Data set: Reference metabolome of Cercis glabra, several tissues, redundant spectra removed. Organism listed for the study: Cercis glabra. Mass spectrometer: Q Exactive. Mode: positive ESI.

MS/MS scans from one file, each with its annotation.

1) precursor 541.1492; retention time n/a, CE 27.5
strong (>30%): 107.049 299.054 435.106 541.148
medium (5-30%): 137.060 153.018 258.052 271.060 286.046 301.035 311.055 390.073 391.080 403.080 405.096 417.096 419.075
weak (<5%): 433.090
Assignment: Main product ions: 435.106 C24H19O8+, 419.075 C23H15O8+, 299.054 C16H11O6+, 107.049 C7H7O+. C31H25O9+; most likely C31H24O9 as [M+H]+. No structure assigned. (p = 0.91)

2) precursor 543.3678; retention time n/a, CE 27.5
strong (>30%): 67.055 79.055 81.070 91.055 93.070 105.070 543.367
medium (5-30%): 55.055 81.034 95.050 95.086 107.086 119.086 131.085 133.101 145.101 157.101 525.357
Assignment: Ion formula C33H51O6+; adduct and structure open. (p = 0.98)

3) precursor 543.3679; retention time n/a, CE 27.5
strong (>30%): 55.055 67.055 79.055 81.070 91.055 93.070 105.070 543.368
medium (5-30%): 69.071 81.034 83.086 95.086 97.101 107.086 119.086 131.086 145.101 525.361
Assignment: Main product ions: 93.070 C7H9+, 81.070 C6H9+, 79.055 C6H7+, 67.055 C5H7+. Ion formula C33H51O6+; adduct and structure open. (p = 0.98)

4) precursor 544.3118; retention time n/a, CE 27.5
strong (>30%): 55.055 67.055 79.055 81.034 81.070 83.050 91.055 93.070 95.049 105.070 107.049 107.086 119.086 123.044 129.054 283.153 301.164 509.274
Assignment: Assigned ions: 93.070 C7H9+, 91.055 C7H7+, 81.070 C6H9+, 79.055 C6H7+. C27H46NO10+; most likely C27H42O10 as [M+NH4]+. No structure assigned. (p = 0.96)

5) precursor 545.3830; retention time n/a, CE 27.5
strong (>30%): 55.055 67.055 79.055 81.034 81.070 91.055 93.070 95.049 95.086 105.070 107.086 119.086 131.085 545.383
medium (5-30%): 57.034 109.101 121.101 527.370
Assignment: Main product ions: 81.070 C6H9+, 81.034 C5H5O+, 79.055 C6H7+, 67.055 C5H7+. Ion formula C33H53O6+; adduct and structure open. (p = 0.94)
